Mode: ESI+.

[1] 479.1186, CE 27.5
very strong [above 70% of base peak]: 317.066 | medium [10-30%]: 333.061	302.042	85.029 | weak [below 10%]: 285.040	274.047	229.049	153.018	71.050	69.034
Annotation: Putatively Isorhamnetin-3-O-glucoside (C22H22O12, [M+H]+): COc1cc(-c2oc3cc(O)cc(O)c3c(=O)c2OC2OC(CO)C(O)C(O)C2O)ccc1O A positional isomer or stereoisomer could give the same spectrum. (Phenylpropanoids and polyketides / Flavonoids).
Annotated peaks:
  317.066 = C16H13O7+ loss of C6H10O5
  302.042 = C15H10O7+•
  285.040 = C15H9O6+ loss of C7H14O6
  229.049 = C13H9O4+
  153.018 = C7H5O4+
  85.029 = C4H5O2+
  69.034 = C4H5O+

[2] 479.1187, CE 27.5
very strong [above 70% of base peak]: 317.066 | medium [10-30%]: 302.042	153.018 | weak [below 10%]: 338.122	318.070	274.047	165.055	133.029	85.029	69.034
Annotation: [M+H]+ of Isorhamnetin-3-O-glucoside (C22H22O12); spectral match. COc1cc(-c2oc3cc(O)cc(O)c3c(=O)c2OC2OC(CO)C(O)C(O)C2O)ccc1O Stereochemistry is not determined. Compound class: Phenylpropanoids and polyketides / Flavonoids.
Annotated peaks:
  317.066 = C16H13O7+ loss of C6H10O5
  302.042 = C15H10O7+•
  153.018 = C7H5O4+
  85.029 = C4H5O2+

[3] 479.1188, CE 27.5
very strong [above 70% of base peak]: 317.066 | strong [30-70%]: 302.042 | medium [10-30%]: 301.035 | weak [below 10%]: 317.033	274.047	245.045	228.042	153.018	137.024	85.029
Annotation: Ion formula C22H23O12+; adduct and structure open. Class: Flavonoids.
Annotated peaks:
  317.066 = C16H13O7+ loss of C6H10O5
  302.042 = C15H10O7+•
  301.035 = C15H9O7+ loss of C7H14O5
  153.018 = C7H5O4+
  85.029 = C4H5O2+

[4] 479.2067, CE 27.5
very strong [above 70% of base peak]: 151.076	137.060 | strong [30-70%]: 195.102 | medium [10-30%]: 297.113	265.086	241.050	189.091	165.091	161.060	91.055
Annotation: Ion formula C28H31O7+; adduct and structure open.
Annotated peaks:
  297.113 = C18H17O4+ loss of C10H14O3
  265.086 = C17H13O3+
  241.050 = C14H9O4+
  195.102 = C11H15O3+
  189.091 = C12H13O2+
  165.091 = C10H13O2+
  161.060 = C10H9O2+
  151.076 = C9H11O2+
  137.060 = C8H9O2+
  91.055 = C7H7+

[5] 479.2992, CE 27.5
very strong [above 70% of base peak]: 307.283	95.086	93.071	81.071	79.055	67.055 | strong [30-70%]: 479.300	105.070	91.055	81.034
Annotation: Ion formula C27H43O7+; adduct and structure open.
Annotated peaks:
  479.300 = C27H43O7+ precursor
  105.070 = C8H9+
  95.086 = C7H11+
  93.071 = C7H9+
  91.055 = C7H7+
  81.071 = C6H9+
  81.034 = C5H5O+
  79.055 = C6H7+
  67.055 = C5H7+

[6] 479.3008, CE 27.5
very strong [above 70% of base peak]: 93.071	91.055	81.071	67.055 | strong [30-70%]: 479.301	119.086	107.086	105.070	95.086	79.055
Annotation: Ion formula C27H43O7+; adduct and structure open.
Annotated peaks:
  479.301 = C27H43O7+ precursor
  119.086 = C9H11+
  107.086 = C8H11+
  105.070 = C8H9+
  95.086 = C7H11+
  93.071 = C7H9+
  91.055 = C7H7+
  81.071 = C6H9+
  79.055 = C6H7+
  67.055 = C5H7+

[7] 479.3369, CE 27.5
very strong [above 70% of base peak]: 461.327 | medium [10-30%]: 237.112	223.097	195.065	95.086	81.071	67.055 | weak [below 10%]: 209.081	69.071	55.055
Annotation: Ion formula C28H47O6+; adduct and structure open.
Annotated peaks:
  461.327 = C28H45O5+ loss of H2O
  237.112 = C13H17O4+
  223.097 = C12H15O4+
  209.081 = C11H13O4+
  195.065 = C10H11O4+
  95.086 = C7H11+
  81.071 = C6H9+
  69.071 = C5H9+
  67.055 = C5H7+
  55.055 = C4H7+

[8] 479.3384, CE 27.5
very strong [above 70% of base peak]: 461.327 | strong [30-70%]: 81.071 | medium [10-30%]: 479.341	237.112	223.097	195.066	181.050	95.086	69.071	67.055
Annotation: Ion formula C28H47O6+; adduct and structure open.
Annotated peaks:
  479.341 = C28H47O6+ precursor
  461.327 = C28H45O5+ loss of H2O
  237.112 = C13H17O4+
  223.097 = C12H15O4+
  195.066 = C10H11O4+
  181.050 = C9H9O4+
  95.086 = C7H11+
  81.071 = C6H9+
  69.071 = C5H9+
  67.055 = C5H7+

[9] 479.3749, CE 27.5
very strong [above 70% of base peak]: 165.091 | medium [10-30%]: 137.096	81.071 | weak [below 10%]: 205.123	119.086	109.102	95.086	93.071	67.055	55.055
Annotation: Ion formula C29H51O5+; adduct and structure open. Class: Prenol lipids.
Annotated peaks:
  205.123 = C13H17O2+
  165.091 = C10H13O2+
  137.096 = C9H13O+
  119.086 = C9H11+
  109.102 = C8H13+
  95.086 = C7H11+
  93.071 = C7H9+
  81.071 = C6H9+
  67.055 = C5H7+
  55.055 = C4H7+

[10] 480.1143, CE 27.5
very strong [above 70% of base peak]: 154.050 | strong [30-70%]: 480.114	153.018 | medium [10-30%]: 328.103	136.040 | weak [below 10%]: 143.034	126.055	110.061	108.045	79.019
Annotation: Best ion formula, uncertain: C21H22NO12+.
Annotated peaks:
  480.114 = C21H22NO12+ precursor
  328.103 = C14H18NO8+ loss of C7H4O4
  154.050 = C7H8NO3+
  153.018 = C7H5O4+
  136.040 = C7H6NO2+
  126.055 = C6H8NO2+

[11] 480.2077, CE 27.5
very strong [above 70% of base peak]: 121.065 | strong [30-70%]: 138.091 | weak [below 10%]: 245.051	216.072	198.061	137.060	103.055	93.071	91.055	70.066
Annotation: Best ion formula, uncertain: C20H34NO12+.
Annotated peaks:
  245.051 = C6H13O10+
  198.061 = C5H12NO7+
  138.091 = C8H12NO+
  137.060 = C8H9O2+
  121.065 = C8H9O+
  93.071 = C7H9+

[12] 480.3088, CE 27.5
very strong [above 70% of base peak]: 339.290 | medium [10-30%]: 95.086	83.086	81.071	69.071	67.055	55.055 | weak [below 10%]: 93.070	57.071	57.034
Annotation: [M+H]+ of LPE 18:1, C23H46NO7P (rule-based lipid annotation).
Annotated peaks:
  339.290 = C21H39O3+ loss of C2H8NO4P
  95.086 = C7H11+
  93.070 = C7H9+
  83.086 = C6H11+
  81.071 = C6H9+
  69.071 = C5H9+
  67.055 = C5H7+
  57.071 = C4H9+
  57.034 = C3H5O+
  55.055 = C4H7+

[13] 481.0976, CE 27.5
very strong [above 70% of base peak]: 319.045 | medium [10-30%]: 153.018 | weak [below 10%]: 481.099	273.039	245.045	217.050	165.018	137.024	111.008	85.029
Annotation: C21H20O13, seen as [M+H]+. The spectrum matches Myricetin-3-O-galactoside, O1C(CO)C(O)C(O)C(O)C1Oc1c(-c2cc(O)c(O)c(O)c2)oc2cc(O)cc(O)c2c1=O (MSI level 2). No standard was run, so an isomer is possible. Belongs to Phenylpropanoids and polyketides > Flavonoids.
Annotated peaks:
  481.099 = C21H21O13+ precursor
  319.045 = C15H11O8+ loss of C6H10O5
  273.039 = C14H9O6+
  245.045 = C13H9O5+
  217.050 = C12H9O4+
  165.018 = C8H5O4+
  153.018 = C7H5O4+
  137.024 = C7H5O3+
  111.008 = C5H3O3+
  85.029 = C4H5O2+

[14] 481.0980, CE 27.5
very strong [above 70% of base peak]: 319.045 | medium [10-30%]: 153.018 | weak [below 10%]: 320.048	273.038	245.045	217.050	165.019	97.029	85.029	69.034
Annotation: C21H20O13, seen as [M+H]+. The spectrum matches Myricetin-3-O-galactoside, O=c1c(OC2OC(CO)C(O)C(O)C2O)c(-c2cc(O)c(O)c(O)c2)oc2cc(O)cc(O)c12 (MSI level 2). Regioisomers cannot be ruled out by MS2. Class: Phenylpropanoids and polyketides / Flavonoids.
Annotated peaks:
  319.045 = C15H11O8+ loss of C6H10O5
  245.045 = C13H9O5+
  217.050 = C12H9O4+
  165.019 = C8H5O4+
  153.018 = C7H5O4+
  97.029 = C5H5O2+
  85.029 = C4H5O2+
  69.034 = C4H5O+

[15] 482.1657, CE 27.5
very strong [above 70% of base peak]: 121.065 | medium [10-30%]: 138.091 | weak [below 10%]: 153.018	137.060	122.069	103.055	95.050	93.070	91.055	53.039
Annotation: The ion is best explained as C22H28NO11+.
Annotated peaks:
  153.018 = C7H5O4+
  121.065 = C8H9O+
  93.070 = C7H9+

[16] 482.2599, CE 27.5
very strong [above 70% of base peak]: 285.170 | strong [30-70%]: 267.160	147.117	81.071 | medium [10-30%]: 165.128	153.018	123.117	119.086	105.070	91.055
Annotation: Likely formula C21H36O11 ([M+NH4]+, ion C21H40NO11+).
Annotated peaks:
  285.170 = C15H25O5+ loss of C6H15NO6
  165.128 = C11H17O+
  153.018 = C7H5O4+
  147.117 = C11H15+
  123.117 = C9H15+
  119.086 = C9H11+
  105.070 = C8H9+
  91.055 = C7H7+
  81.071 = C6H9+

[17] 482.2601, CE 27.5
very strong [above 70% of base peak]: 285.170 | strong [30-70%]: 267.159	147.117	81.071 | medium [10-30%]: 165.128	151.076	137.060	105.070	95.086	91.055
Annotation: Likely formula C21H36O11 ([M+NH4]+, ion C21H40NO11+).
Annotated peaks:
  285.170 = C15H25O5+ loss of C6H15NO6
  165.128 = C11H17O+
  151.076 = C9H11O2+
  147.117 = C11H15+
  137.060 = C8H9O2+
  105.070 = C8H9+
  95.086 = C7H11+
  91.055 = C7H7+
  81.071 = C6H9+

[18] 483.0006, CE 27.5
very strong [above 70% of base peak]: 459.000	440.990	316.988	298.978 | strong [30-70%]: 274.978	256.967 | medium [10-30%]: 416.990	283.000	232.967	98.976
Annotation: Unknown.

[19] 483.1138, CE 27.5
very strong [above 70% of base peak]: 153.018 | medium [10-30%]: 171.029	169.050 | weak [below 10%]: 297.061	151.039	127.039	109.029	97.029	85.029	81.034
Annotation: Likely formula C21H22O13 ([M+H]+, ion C21H23O13+).
Annotated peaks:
  297.061 = C13H13O8+ loss of C8H10O5
  171.029 = C7H7O5+
  169.050 = C8H9O4+
  153.018 = C7H5O4+
  151.039 = C8H7O3+
  127.039 = C6H7O3+
  109.029 = C6H5O2+
  97.029 = C5H5O2+
  85.029 = C4H5O2+
  81.034 = C5H5O+

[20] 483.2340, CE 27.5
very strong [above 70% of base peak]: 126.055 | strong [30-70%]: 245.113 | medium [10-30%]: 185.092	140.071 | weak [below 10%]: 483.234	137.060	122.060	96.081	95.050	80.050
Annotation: Ion formula C23H35N2O9+; adduct and structure open.
Annotated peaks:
  483.234 = C23H35N2O9+ precursor
  245.113 = C10H17N2O5+
  185.092 = C8H13N2O3+
  140.071 = C7H10NO2+
  126.055 = C6H8NO2+
  122.060 = C7H8NO+
  96.081 = C6H10N+
  80.050 = C5H6N+

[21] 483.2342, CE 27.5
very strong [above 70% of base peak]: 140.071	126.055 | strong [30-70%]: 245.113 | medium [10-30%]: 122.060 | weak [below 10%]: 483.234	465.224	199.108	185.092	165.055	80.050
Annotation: Ion formula C23H35N2O9+; adduct and structure open.
Annotated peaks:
  483.234 = C23H35N2O9+ precursor
  465.224 = C23H33N2O8+ loss of H2O
  245.113 = C10H17N2O5+
  199.108 = C9H15N2O3+
  185.092 = C8H13N2O3+
  165.055 = C9H9O3+
  140.071 = C7H10NO2+
  126.055 = C6H8NO2+
  122.060 = C7H8NO+
  80.050 = C5H6N+

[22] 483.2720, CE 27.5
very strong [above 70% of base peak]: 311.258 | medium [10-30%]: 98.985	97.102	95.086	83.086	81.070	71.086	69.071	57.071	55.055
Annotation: Likely formula C22H43O9P ([M+H]+, ion C22H44O9P+). Class: Glycerophospholipids.
Annotated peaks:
  311.258 = C19H35O3+ loss of C3H9O6P
  98.985 = H4O4P+
  97.102 = C7H13+
  95.086 = C7H11+
  83.086 = C6H11+
  81.070 = C6H9+
  71.086 = C5H11+
  69.071 = C5H9+
  57.071 = C4H9+
  55.055 = C4H7+

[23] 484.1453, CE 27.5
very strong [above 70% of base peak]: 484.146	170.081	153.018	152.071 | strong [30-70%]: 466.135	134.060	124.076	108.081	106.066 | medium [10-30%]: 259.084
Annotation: Ion formula C21H26NO12+; adduct and structure open. Class: Pyridines and derivatives.
Annotated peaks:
  484.146 = C21H26NO12+ precursor
  466.135 = C21H24NO11+ loss of H2O
  259.084 = C14H13NO4+•
  170.081 = C8H12NO3+
  153.018 = C7H5O4+
  152.071 = C8H10NO2+
  134.060 = C8H8NO+
  124.076 = C7H10NO+
  108.081 = C7H10N+
  106.066 = C7H8N+

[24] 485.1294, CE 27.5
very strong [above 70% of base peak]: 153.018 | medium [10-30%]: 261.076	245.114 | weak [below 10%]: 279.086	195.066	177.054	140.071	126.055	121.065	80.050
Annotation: Likely formula C21H24O13 ([M+H]+, ion C21H25O13+).
Annotated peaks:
  279.086 = C14H15O6+
  261.076 = C14H13O5+
  195.066 = C10H11O4+
  177.054 = C10H9O3+
  153.018 = C7H5O4+
  121.065 = C8H9O+

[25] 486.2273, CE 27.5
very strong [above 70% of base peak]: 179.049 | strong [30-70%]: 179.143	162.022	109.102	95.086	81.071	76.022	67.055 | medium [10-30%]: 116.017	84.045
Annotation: Likely formula C22H35N3O7S ([M+H]+, ion C22H36N3O7S+). Class: Carboxylic acids and derivatives.
Annotated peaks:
  179.143 = C12H19O+
  162.022 = C5H8NO3S+
  116.017 = C4H6NOS+
  109.102 = C8H13+
  95.086 = C7H11+
  84.045 = C4H6NO+
  81.071 = C6H9+
  76.022 = C2H6NS+
  67.055 = C5H7+
Possible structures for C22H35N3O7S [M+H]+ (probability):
  CCCCCCCC=CC=CC(=O)NC(CCC(=O)NC(CS)C(=O)NCC(=O)O)C(=O)O (in silico): 0.11
  CCCCCC=CC=CC(CC=O)SCC(NC(=O)CCC(N)C(=O)O)C(=O)NCC(=O)O (in silico): 0.03
  other: 0.86

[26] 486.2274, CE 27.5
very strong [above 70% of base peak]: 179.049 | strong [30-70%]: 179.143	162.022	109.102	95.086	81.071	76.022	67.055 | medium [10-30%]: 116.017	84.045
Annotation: Likely formula C22H35N3O7S ([M+H]+, ion C22H36N3O7S+). Class: Carboxylic acids and derivatives.
Annotated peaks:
  179.143 = C12H19O+
  162.022 = C5H8NO3S+
  116.017 = C4H6NOS+
  109.102 = C8H13+
  95.086 = C7H11+
  84.045 = C4H6NO+
  81.071 = C6H9+
  76.022 = C2H6NS+
  67.055 = C5H7+
Possible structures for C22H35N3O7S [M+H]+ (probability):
  CCCCCCCC=CC=CC(=O)NC(CCC(=O)NC(CS)C(=O)NCC(=O)O)C(=O)O (in silico): 0.11
  CCCCCC=CC=CC(CC=O)SCC(NC(=O)CCC(N)C(=O)O)C(=O)NCC(=O)O (in silico): 0.03
  other: 0.86

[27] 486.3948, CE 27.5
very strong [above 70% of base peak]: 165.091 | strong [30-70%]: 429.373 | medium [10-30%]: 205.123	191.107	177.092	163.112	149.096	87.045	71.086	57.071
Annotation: Ion formula C31H52NO3+; adduct and structure open. Class: Prenol lipids.
Annotated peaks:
  429.373 = C29H49O2+ loss of C2H3NO
  205.123 = C13H17O2+
  191.107 = C12H15O2+
  177.092 = C11H13O2+
  165.091 = C10H13O2+
  163.112 = C11H15O+
  149.096 = C10H13O+
  87.045 = C4H7O2+
  71.086 = C5H11+
  57.071 = C4H9+

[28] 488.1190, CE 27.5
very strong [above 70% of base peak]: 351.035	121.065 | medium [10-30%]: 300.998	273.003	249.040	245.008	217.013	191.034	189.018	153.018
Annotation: Best ion formula, uncertain: C23H22NO11+.
Annotated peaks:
  351.035 = C15H11O10+ loss of C8H11NO
  249.040 = C12H9O6+
  191.034 = C10H7O4+
  153.018 = C7H5O4+
  121.065 = C8H9O+

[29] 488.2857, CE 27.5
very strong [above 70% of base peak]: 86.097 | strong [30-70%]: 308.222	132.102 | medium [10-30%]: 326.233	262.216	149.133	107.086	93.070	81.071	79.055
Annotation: Ion formula C24H42NO9+; adduct and structure open. Class: Carboxylic acids and derivatives.
Annotated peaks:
  326.233 = C18H32NO4+ loss of C6H10O5
  308.222 = C18H30NO3+ loss of C6H12O6
  262.216 = C17H28NO+
  149.133 = C11H17+
  132.102 = C6H14NO2+
  107.086 = C8H11+
  93.070 = C7H9+
  86.097 = C5H12N+
  81.071 = C6H9+
  79.055 = C6H7+

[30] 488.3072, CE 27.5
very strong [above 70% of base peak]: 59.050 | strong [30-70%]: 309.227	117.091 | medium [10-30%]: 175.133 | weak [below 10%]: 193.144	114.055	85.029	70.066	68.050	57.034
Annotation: Likely formula C21H42O11 ([M+NH4]+, ion C21H46NO11+).
Annotated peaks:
  309.227 = C15H33O6+ loss of C6H13NO5
  175.133 = C9H19O3+
  117.091 = C6H13O2+
  85.029 = C4H5O2+
  59.050 = C3H7O+
  57.034 = C3H5O+

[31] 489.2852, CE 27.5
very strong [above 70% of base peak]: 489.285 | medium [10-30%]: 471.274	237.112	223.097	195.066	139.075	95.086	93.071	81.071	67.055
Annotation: Best ion formula, uncertain: C28H41O7+.
Annotated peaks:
  489.285 = C28H41O7+ precursor
  471.274 = C28H39O6+ loss of H2O
  237.112 = C13H17O4+
  223.097 = C12H15O4+
  195.066 = C10H11O4+
  139.075 = C8H11O2+
  95.086 = C7H11+
  93.071 = C7H9+
  81.071 = C6H9+
  67.055 = C5H7+

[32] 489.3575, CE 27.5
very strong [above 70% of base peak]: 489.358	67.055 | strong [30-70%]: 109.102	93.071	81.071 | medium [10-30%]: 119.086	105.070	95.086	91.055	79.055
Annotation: Ion formula C30H49O5+; adduct and structure open.
Annotated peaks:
  489.358 = C30H49O5+ precursor
  119.086 = C9H11+
  109.102 = C8H13+
  105.070 = C8H9+
  95.086 = C7H11+
  93.071 = C7H9+
  91.055 = C7H7+
  81.071 = C6H9+
  79.055 = C6H7+
  67.055 = C5H7+

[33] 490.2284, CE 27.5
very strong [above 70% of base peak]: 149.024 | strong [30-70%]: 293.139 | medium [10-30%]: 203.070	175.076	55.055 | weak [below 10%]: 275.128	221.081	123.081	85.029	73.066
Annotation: Likely formula C22H32O11 ([M+NH4]+, ion C22H36NO11+).
Annotated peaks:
  293.139 = C16H21O5+ loss of C6H15NO6
  221.081 = C12H13O4+
  203.070 = C12H11O3+
  175.076 = C11H11O2+
  149.024 = C8H5O3+
  123.081 = C8H11O+
  73.066 = C4H9O+
  55.055 = C4H7+

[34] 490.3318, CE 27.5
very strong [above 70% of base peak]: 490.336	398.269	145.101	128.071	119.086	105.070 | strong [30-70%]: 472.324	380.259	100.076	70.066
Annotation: No annotation.

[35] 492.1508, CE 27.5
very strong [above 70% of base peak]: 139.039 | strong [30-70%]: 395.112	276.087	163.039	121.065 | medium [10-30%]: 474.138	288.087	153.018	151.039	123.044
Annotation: Best ion formula, uncertain: C23H26NO11+.
Annotated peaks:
  395.112 = C22H19O7+ loss of CH7NO4
  288.087 = C15H14NO5+
  276.087 = C14H14NO5+
  163.039 = C9H7O3+
  153.018 = C7H5O4+
  151.039 = C8H7O3+
  139.039 = C7H7O3+
  123.044 = C7H7O2+
  121.065 = C8H9O+

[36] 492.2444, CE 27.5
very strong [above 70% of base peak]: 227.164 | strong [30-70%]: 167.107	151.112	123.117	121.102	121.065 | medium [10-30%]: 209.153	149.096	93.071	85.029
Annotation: Likely formula C22H34O11 ([M+NH4]+, ion C22H38NO11+).
Annotated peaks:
  227.164 = C13H23O3+
  209.153 = C13H21O2+
  167.107 = C10H15O2+
  151.112 = C10H15O+
  149.096 = C10H13O+
  123.117 = C9H15+
  121.102 = C9H13+
  121.065 = C8H9O+
  93.071 = C7H9+
  85.029 = C4H5O2+

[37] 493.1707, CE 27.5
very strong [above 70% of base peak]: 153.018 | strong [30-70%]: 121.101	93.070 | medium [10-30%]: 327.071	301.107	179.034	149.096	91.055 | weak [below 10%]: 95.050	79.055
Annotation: Ion formula C24H29O11+; adduct and structure open.
Annotated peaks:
  327.071 = C14H15O9+ loss of C10H14O2
  301.107 = C17H17O5+ loss of C7H12O6
  179.034 = C9H7O4+
  153.018 = C7H5O4+
  149.096 = C10H13O+
  121.101 = C9H13+
  95.050 = C6H7O+
  93.070 = C7H9+
  91.055 = C7H7+
  79.055 = C6H7+

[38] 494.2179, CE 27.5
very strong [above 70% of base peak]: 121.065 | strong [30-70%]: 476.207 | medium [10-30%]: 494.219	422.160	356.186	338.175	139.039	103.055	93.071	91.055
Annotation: Ion formula C28H32NO7+; adduct and structure open.
Annotated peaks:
  494.219 = C28H32NO7+ precursor
  476.207 = C28H30NO6+ loss of H2O
  422.160 = C24H24NO6+ loss of C4H8O
  356.186 = C21H26NO4+ loss of C7H6O3
  338.175 = C21H24NO3+ loss of C7H8O4
  139.039 = C7H7O3+
  121.065 = C8H9O+
  103.055 = C8H7+
  93.071 = C7H9+
  91.055 = C7H7+

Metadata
Study organism: Calliandra haematocephala
Mass spectrometer: Q Exactive
Title: Reference metabolome of Calliandra haematocephala, several tissues, redundant spectra removed
